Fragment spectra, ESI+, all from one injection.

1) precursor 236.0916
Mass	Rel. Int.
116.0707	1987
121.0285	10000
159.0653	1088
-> Ion C12H14NO4+, likely [M+H]+ of C12H13NO4; structure open. (p = 0.98). Elutes at 2.0 min.
Fragment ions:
  116.0707 = C5H10NO2+
  121.0285 = C7H5O2+
  159.0653 = C7H11O4+ (loss of C5H3N)

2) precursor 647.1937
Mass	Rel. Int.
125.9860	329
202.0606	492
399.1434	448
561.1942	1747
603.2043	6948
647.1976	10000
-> Ion C29H36NaO15+, likely [M+Na]+ of C29H36O15; structure open. (p = 0.93). Elutes at 2.4 min.
Structure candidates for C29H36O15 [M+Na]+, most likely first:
  COc1cc(C=CCO)ccc1OC(CO)C(O)c1ccc(OC2OC(COC(=O)CC(=O)O)C(O)C(O)C2O)c(OC)c1 (in silico) 0.15
  none of these 0.85
Fragment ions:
  399.1434 = C22H23O7+
  561.1942 = C26H34NaO12+ (loss of C3H2O3)
  603.2043 = C28H36NaO13+ (loss of CO2)
  647.1976 = C29H36NaO15+ precursor

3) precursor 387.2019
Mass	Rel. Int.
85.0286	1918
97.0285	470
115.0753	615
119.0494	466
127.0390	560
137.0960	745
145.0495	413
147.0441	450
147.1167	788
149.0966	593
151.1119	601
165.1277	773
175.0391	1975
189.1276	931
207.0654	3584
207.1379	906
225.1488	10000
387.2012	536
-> Ion C19H31O8+, likely [M+H]+ of C19H30O8; structure open. (p = 0.98). Elutes at 2.1 min.
Structure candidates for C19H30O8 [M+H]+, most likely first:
  CC1=CC(=O)CC(C)(C)C1=CC(O)C(C)OC1OC(CO)C(O)C(O)C1O 0.10
  none of these 0.90
Fragment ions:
  85.0286 = C4H5O2+
  97.0285 = C5H5O2+
  115.0753 = C6H11O2+
  119.0494 = C8H7O+
  127.0390 = C6H7O3+
  137.0960 = C9H13O+
  145.0495 = C6H9O4+
  147.0441 = C9H7O2+
  147.1167 = C11H15+
  149.0966 = C10H13O+
  151.1119 = C10H15O+
  165.1277 = C11H17O+
  175.0391 = C10H7O3+
  189.1276 = C13H17O+
  207.0654 = C11H11O4+
  207.1379 = C13H19O2+
  225.1488 = C13H21O3+
  387.2012 = C19H31O8+ precursor

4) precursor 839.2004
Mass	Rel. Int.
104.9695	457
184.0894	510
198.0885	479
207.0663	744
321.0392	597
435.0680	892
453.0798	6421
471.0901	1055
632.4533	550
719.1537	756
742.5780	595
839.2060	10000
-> Ion C38H40NaO20+, likely [M+Na]+ of C38H40O20; structure open. Likely class: Flavonoids. (p = 0.96). Elutes at 2.4 min.
Structure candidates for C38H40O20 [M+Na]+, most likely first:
  COc1cc(C=CC(=O)OCC2OC(OC3C(c4c(O)cc5oc(-c6ccc(O)c(O)c6)cc(=O)c5c4O)OC(CO)C(O)C3O)C(O)C(O)C2O)cc(OC)c1O (in silico) 0.14
  7-O-(6-sinapoylglucosyl)isoorientin, COc1cc(C=CC(=O)OCC2OC(Oc3cc4oc(-c5ccc(O)c(O)c5)cc(=O)c4c(O)c3C3OC(CO)C(O)C(O)C3O)C(O)C(O)C2O)cc(OC)c1O 0.13
  none of these 0.73
Fragment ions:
  435.0680 = C21H16NaO9+
  453.0798 = C21H18NaO10+
  471.0901 = C21H20NaO11+
  839.2060 = C38H40NaO20+ precursor

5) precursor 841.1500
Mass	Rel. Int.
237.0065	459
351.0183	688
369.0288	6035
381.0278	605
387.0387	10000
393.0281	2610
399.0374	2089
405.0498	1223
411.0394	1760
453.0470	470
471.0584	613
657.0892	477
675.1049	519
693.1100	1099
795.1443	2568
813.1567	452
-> Unknown. Elutes at 2.5 min.

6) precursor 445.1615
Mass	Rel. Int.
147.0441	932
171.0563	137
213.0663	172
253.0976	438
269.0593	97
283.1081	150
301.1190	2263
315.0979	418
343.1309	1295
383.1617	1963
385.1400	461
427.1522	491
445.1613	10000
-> Ion C17H30N2NaO8S+, likely [M+Na]+ of C17H30N2O8S; structure open. This ion alone may not settle the call. (p = 0.92). Elutes at 2.0 min.
Fragment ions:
  147.0441 = C9H7O2+
  253.0976 = C10H18N2NaO2S+
  283.1081 = C11H20N2NaO3S+
  315.0979 = C11H20N2NaO5S+
  343.1309 = C13H24N2NaO5S+
  383.1617 = C16H28N2NaO5S+ (loss of CH2O3)
  385.1400 = C15H26N2NaO6S+ (loss of C2H4O2)
  427.1522 = C17H28N2NaO7S+ (loss of H2O)
  445.1613 = C17H30N2NaO8S+ precursor

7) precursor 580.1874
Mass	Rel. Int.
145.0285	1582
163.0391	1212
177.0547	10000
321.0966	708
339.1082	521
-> Tentative composition C23H34NO16+. This ion alone may not settle the call. (p = 0.84). Elutes at 2.1 min.
Fragment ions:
  145.0285 = C9H5O2+
  163.0391 = C9H7O3+
  177.0547 = C10H9O3+
  321.0966 = C16H17O7+
  339.1082 = C16H19O8+

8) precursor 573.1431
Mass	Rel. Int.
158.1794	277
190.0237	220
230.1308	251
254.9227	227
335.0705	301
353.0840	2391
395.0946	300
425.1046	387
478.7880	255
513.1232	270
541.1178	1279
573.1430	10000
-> Ion formula C22H30NaO16+; adduct and structure open. (p = 0.94). Elutes at 2.2 min.
Fragment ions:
  230.1308 = C15H18O2+•
  254.9227 = C2NaO13+
  353.0840 = C14H18NaO9+
  395.0946 = C16H20NaO10+
  425.1046 = C17H22NaO11+
  541.1178 = C21H26NaO15+ (loss of CH4O)
  573.1430 = C22H30NaO16+ precursor

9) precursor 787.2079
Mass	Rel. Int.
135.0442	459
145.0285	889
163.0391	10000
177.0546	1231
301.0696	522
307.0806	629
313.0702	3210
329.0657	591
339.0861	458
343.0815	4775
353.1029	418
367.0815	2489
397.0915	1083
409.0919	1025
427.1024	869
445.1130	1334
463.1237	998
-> Ion C37H39O19+, likely [M+H]+ of C37H38O19; structure open. Likely class: Flavonoids. (p = 0.99). Elutes at 2.5 min.
Structure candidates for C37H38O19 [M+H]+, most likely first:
  COc1cc(-c2cc(=O)c3c(O)c(C4OC(CO)C(O)C(O)C4OC4OC(COC(=O)C=Cc5ccc(O)c(O)c5)C(O)C(O)C4O)c(O)cc3o2)ccc1O (in silico) 0.09
  COc1cc2oc(-c3ccc(O)c(O)c3)cc(=O)c2c(O)c1C1OC(CO)C(O)C(O)C1OC1OC(COC(=O)C=Cc2ccc(O)c(O)c2)C(O)C(O)C1O (in silico) 0.06
  none of these 0.85
Fragment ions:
  135.0442 = C8H7O2+
  145.0285 = C9H5O2+
  163.0391 = C9H7O3+
  177.0546 = C10H9O3+
  301.0696 = C16H13O6+
  307.0806 = C15H15O7+
  313.0702 = C17H13O6+
  329.0657 = C17H13O7+
  339.0861 = C19H15O6+
  343.0815 = C18H15O7+
  353.1029 = C20H17O6+
  367.0815 = C20H15O7+
  397.0915 = C21H17O8+
  409.0919 = C22H17O8+
  427.1024 = C22H19O9+
  445.1130 = C22H21O10+
  463.1237 = C22H23O11+

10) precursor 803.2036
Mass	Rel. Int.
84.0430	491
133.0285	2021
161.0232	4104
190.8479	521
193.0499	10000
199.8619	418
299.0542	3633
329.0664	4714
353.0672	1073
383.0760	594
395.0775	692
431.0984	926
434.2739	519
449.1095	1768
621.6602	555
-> Ion C37H39O20+, likely [M+H]+ of C37H38O20; structure open. (p = 0.99). Elutes at 2.3 min.
Fragment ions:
  133.0285 = C8H5O2+
  161.0232 = C9H5O3+
  193.0499 = C10H9O4+
  299.0542 = C16H11O6+
  329.0664 = C17H13O7+
  353.0672 = C19H13O7+
  383.0760 = C20H15O8+
  395.0775 = C21H15O8+
  431.0984 = C21H19O10+
  449.1095 = C21H21O11+

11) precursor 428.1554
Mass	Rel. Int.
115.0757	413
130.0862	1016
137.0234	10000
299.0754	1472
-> Ion formula C19H26NO10+; adduct and structure open. (p = 0.98). Elutes at 2.1 min.
Fragment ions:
  115.0757 = C6H11O2+
  130.0862 = C6H12NO2+
  137.0234 = C7H5O3+
  299.0754 = C13H15O8+

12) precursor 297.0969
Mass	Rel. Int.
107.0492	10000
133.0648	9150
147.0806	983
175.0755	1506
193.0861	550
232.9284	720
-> Ion formula C14H17O7+; adduct and structure open. (p = 0.95). Elutes at 2.6 min.
Fragment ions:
  107.0492 = C7H7O+
  133.0648 = C9H9O+
  147.0806 = C10H11O+
  175.0755 = C11H11O2+
  193.0861 = C11H13O3+

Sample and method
Sample origin: Cucumis melo (melon)
Instrument: Q Exactive
Treatment: untreated control
Time: 5 days
Material: leaves
Project: bacterized leaves
Tags: Leaves changes after bacterization
MassIVE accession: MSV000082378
